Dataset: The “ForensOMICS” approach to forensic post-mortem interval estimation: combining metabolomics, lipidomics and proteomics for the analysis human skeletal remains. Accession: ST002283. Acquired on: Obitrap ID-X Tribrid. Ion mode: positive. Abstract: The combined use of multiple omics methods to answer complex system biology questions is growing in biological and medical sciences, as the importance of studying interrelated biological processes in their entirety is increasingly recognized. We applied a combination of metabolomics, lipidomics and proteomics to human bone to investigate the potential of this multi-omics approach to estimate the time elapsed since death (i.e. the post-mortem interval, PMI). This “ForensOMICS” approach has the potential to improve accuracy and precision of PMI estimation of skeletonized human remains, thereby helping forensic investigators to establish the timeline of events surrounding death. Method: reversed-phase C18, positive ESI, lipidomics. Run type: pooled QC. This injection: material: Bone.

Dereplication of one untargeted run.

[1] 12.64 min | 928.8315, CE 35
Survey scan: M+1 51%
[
- (95.0852, 28) <C7H11+>
- (109.1010, 16) <C8H13+>
- (315.2685, 19) <C22H35O+>
- (316.2719, 17)
- (340.2924, 15)
- (577.5179, 26) <C37H69O4+>
- (578.5217, 91)
- (579.5248, 71)
- (604.5347, 20)
- (605.5404, 18)
- (627.5316, 25) <C41H71O4+>
- (628.5373, 89)
- (629.5419, 100)
- (630.5527, 15)
- (631.5604, 20)
- (654.5529, 56)
- (655.5563, 72)
- (911.7916, 15)
]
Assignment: Lipid: TG 56:4 (C59H106O6, [M+NH4]+). Only the total of carbons and double bonds is known.

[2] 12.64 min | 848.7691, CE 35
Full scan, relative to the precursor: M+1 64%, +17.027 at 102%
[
- (95.0852, 13) <C7H11+>
- (97.1009, 6) <C7H13+>
- (109.1009, 8) <C8H13+>
- (121.1008, 7) <C9H13+>
- (123.1165, 4) <C9H15+>
- (135.1165, 7) <C10H15+>
- (313.2734, 8) <C19H37O3+>
- (339.2898, 5) <C21H39O3+>
- (547.4718, 8) <C35H63O4+>
- (549.4874, 86) <C35H65O4+>
- (551.5029, 37) <C35H67O4+>
- (575.5027, 100) <C37H67O4+>
- (577.5184, 71) <C37H69O4+>
- (603.5338, 13) <C39H71O4+>
- (605.5497, 8) <C39H73O4+>
]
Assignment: triacylglycerol; TG 50:2; C53H98O6; [M+NH4]+. Only the total of carbons and double bonds is known.

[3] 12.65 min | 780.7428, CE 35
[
- (85.1009, 8) <C6H13+>
- (95.0853, 10) <C7H11+>
- (97.1009, 11) <C7H13+>
- (109.1010, 6) <C8H13+>
- (161.0391, 4)
- (209.1274, 5)
- (304.9597, 5)
- (453.2535, 6)
- (481.4614, 25) <C31H61O3+>
- (495.4416, 24) <C31H59O4+>
- (507.4768, 58) <C33H63O3+>
- (509.4926, 22) <C33H65O3+>
- (535.5085, 100) <C35H67O3+>
- (563.5397, 36) <C37H71O3+>
- (674.1136, 6)
- (705.7035, 5)
- (706.7478, 5)
]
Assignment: C49H98NO5+; most likely C49H94O5 as [M+NH4]+. No structure assigned. Class: Glycerolipids.

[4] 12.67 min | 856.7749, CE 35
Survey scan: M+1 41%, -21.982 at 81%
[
- (95.0851, 7) <C7H11+>
- (240.2675, 4) <C16H34N+>
- (263.2358, 5) <C18H31O+>
- (573.4871, 22) <C37H65O4+>
- (575.5010, 5) <C37H67O4+>
- (599.5026, 100) <C39H67O4+>
]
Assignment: C55H102NO5+; most likely C55H98O5 as [M+NH4]+. No structure assigned.

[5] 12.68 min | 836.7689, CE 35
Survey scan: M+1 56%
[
- (95.0851, 24) <C7H11+>
- (109.1006, 8) <C8H13+>
- (537.4854, 23) <C34H65O4+>
- (538.4903, 74)
- (539.4937, 67)
- (550.4901, 14)
- (551.4959, 23)
- (552.5054, 7)
- (553.5101, 13)
- (563.5023, 23) <C36H67O4+>
- (564.5060, 93)
- (565.5092, 100)
- (567.5245, 7)
- (577.5185, 13) <C37H69O4+>
- (578.5217, 54)
- (579.5248, 71)
- (592.5383, 8)
- (593.5413, 11)
]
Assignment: Level 3: TG 49:1 | C52H98O6 | [M+NH4]+.

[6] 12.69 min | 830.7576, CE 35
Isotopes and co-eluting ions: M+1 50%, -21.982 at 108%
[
- (124.9240, 8)
- (133.0854, 10)
- (134.9131, 10)
- (206.8018, 9)
- (207.1530, 11)
- (226.9518, 17)
- (310.9249, 12)
- (545.4536, 17) <C35H61O4+>
- (547.4731, 42) <C35H63O4+>
- (573.4869, 100) <C37H65O4+>
- (650.2659, 12)
- (767.1266, 12)
]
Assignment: Best ion formula, uncertain: C53H100NO5+.

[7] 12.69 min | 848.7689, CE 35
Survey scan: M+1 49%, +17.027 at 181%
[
- (95.0852, 14) <C7H11+>
- (97.1008, 6) <C7H13+>
- (109.1008, 7) <C8H13+>
- (121.1008, 7) <C9H13+>
- (135.1165, 6) <C10H15+>
- (265.2521, 5) <C18H33O+>
- (313.2734, 6) <C19H37O3+>
- (547.4721, 7) <C35H63O4+>
- (549.4874, 83) <C35H65O4+>
- (551.5029, 42) <C35H67O4+>
- (575.5026, 100) <C37H67O4+>
- (577.5186, 54) <C37H69O4+>
- (603.5338, 17) <C39H71O4+>
- (605.5505, 6) <C39H73O4+>
]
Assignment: Lipid: TG 50:2 (C53H98O6, [M+NH4]+). Only the total of carbons and double bonds is known.

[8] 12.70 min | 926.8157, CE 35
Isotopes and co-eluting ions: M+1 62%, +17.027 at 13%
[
- (95.0854, 15) <C7H11+>
- (105.0697, 8) <C8H9+>
- (109.1010, 8) <C8H13+>
- (119.0853, 7) <C9H11+>
- (121.1010, 10) <C9H13+>
- (135.1166, 9) <C10H15+>
- (203.1794, 6) <C15H23+>
- (265.2520, 8) <C18H33O+>
- (297.2576, 9) <C22H33+>
- (313.2738, 8) <C19H37O3+>
- (315.2684, 21) <C22H35O+>
- (339.2898, 9) <C21H39O3+>
- (577.5182, 100) <C37H69O4+>
- (603.5339, 18) <C39H71O4+>
- (625.5180, 6) <C41H69O4+>
- (627.5344, 77) <C41H71O4+>
- (653.5502, 73) <C43H73O4+>
- (909.7886, 9) <C59H105O6+ (NH3 lost)>
]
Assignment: Level 3: TG 56:5 | C59H104O6 | [M+NH4]+. Sum composition; the individual chains are not resolved.
